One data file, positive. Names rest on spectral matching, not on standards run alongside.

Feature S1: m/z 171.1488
55.055 | 58 C4H7+
72.044 | 100 C3H6NO+
83.085 | 16 C6H11+
89.071 | 44 C3H9N2O+
171.149 | 68 C9H19N2O+ (precursor)
Annotation: Likely formula C9H18N2O ([M+H]+, ion C9H19N2O+). Estimated probability 0.98. RT 9.3 min.
Candidates for C9H18N2O [M+H]+, with the chance of each: 3-Cyclohexyl-1,1-dimethylurea, CN(C)C(=O)NC1CCCCC1 0.26 | none of these 0.74

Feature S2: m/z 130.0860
56.050 | 13 C3H6N+
84.081 | 100 C5H10N+
130.086 | 24 C6H12NO2+ (precursor)
Annotation: Likely formula C6H11NO2 ([M+H]+, ion C6H12NO2+). Likely class: Carboxylic acids and derivatives. Estimated probability 0.98. RT 9.4 min.
Candidates for C6H11NO2 [M+H]+, with the chance of each: Pipecolic acid, O=C(O)C1CCCCN1 0.27 | none of these 0.73

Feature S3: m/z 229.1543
56.974 | 5
58.065 | 16 C3H8N+
60.081 | 11 C3H10N+
70.065 | 100 C4H8N+
113.121 | 6
139.124 | 5
142.086 | 28 C7H12NO2+
160.105 | 5
229.154 | 70 C11H21N2O3+ (precursor)
Annotation: The ion is C11H21N2O3+. Estimated probability 0.99. RT 9.1 min.
Candidates for C11H20N2O3 [M]+, with the chance of each: Tmap, CC(C(=O)N1CCCC1C(=O)[O-])[N+](C)(C)C 0.30 | none of these 0.70

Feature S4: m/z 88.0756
57.995 | 5
70.065 | 32 C4H8N+
70.972 | 5
72.998 | 11
88.076 | 100 C4H10NO+ (precursor)
Annotation: Likely formula C4H9NO ([M+H]+, ion C4H10NO+). Estimated probability 0.98. RT 9.2 min.
Candidates for C4H9NO [M+H]+, with the chance of each: 2-(1-Aziridinyl)ethanol, OCCN1CC1 0.26 | (1-methylaziridin-2-yl)methanol, CN1CC1CO 0.06 | 2-aminobut-3-en-2-ol, C=CC(C)(N)O 0.05 | none of these 0.63

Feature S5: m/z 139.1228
63.938 | 4
70.065 | 21 C4H8N+
85.973 | 5
97.076 | 6 C5H9N2+
98.096 | 12 C6H12N+
110.084 | 8
111.092 | 17 C6H11N2+
139.123 | 100 C8H15N2+ (precursor)
Annotation: The ion is C8H15N2+. Estimated probability 1.00. RT 9.2 min.

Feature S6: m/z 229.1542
58.065 | 21 C3H8N+
58.892 | 6
59.073 | 7
60.081 | 11 C3H10N+
70.065 | 100 C4H8N+
134.943 | 6
142.086 | 22 C7H12NO2+
216.224 | 25
229.154 | 64 C11H21N2O3+ (precursor)
Annotation: The ion is C11H21N2O3+. Estimated probability 0.99. RT 9.4 min.
Candidates for C11H20N2O3 [M]+, with the chance of each: Tmap, CC(C(=O)N1CCCC1C(=O)[O-])[N+](C)(C)C 0.30 | none of these 0.70

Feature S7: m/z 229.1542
58.065 | 20 C3H8N+
60.081 | 11 C3H10N+
70.065 | 100 C4H8N+
96.080 | 7 C6H10N+
110.027 | 5
142.086 | 22 C7H12NO2+
218.155 | 12
229.155 | 62 C11H21N2O3+ (precursor)
Annotation: The ion is C11H21N2O3+. Estimated probability 0.99. RT 9.2 min.
Candidates for C11H20N2O3 [M]+, with the chance of each: Tmap, CC(C(=O)N1CCCC1C(=O)[O-])[N+](C)(C)C 0.30 | none of these 0.70

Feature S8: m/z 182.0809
53.039 | 11
65.039 | 11 C5H5+
70.065 | 8
91.054 | 100 C7H7+ benzyl/tropylium
95.049 | 38 C6H7O+
97.076 | 5
107.049 | 9 C7H7O+ hydroxybenzyl
111.092 | 7
119.049 | 42 C8H7O+
123.044 | 36 C7H7O2+
136.076 | 75 C8H10NO+ tyrosine immonium
139.123 | 26
147.044 | 9 C9H7O2+
165.054 | 46 C9H9O3+
182.080 | 8 C9H12NO3+ (precursor)
Annotation: C9H11NO3, seen as [M+H]+. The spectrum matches Tyrosine, NC(Cc1ccc(O)cc1)C(=O)O (MSI level 2). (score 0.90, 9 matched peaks). RT 9.4 min.

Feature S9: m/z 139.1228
67.028 | 6
70.065 | 22 C4H8N+
97.076 | 5 C5H9N2+
98.096 | 10 C6H12N+
111.092 | 24 C6H11N2+
111.965 | 6
119.021 | 6
126.883 | 5
139.123 | 100 C8H15N2+ (precursor)
Annotation: The ion is C8H15N2+. Estimated probability 0.99. RT 9.1 min.

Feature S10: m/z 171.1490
55.055 | 47 C4H7+
72.044 | 100 C3H6NO+
83.085 | 14 C6H11+
89.071 | 41 C3H9N2O+
171.149 | 66 C9H19N2O+ (precursor)
Annotation: Likely formula C9H18N2O ([M+H]+, ion C9H19N2O+). Estimated probability 0.98. RT 9.0 min.
Candidates for C9H18N2O [M+H]+, with the chance of each: 3-Cyclohexyl-1,1-dimethylurea, CN(C)C(=O)NC1CCCCC1 0.26 | none of these 0.74

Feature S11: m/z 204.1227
60.078 | 4
60.081 | 17 C3H10N+
85.028 | 100 C4H5O2+
101.900 | 4
204.123 | 30 C9H18NO4+ (precursor)
Annotation: The ion is C9H18NO4+. Estimated probability 1.00. RT 9.2 min.

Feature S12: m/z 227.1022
56.050 | 16 C3H6N+
70.065 | 100 C4H8N+ pyrrolinium (proline/pyrrolidine immonium)
84.044 | 67 C4H6NO+
116.071 | 44 C5H10NO2+
172.904 | 5
181.097 | 8 C9H13N2O2+
209.092 | 8 C10H13N2O3+
216.898 | 15
227.102 | 15 C10H15N2O4+ (precursor)
Annotation: Neutral formula C10H14N2O4 ([M+H]+); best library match PyroGlu-Pro, SMILES O=C1CCC(C(=O)N2CCCC2C(=O)O)N1. No standard was run, so an isomer is possible. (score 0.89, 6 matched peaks). RT 9.0 min.

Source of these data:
MS platform: Q Exactive
Method: positive mode, MS2
Run type: pooled QC
Project: "BeerOmics" Cold Spring Harbor metabolomics course
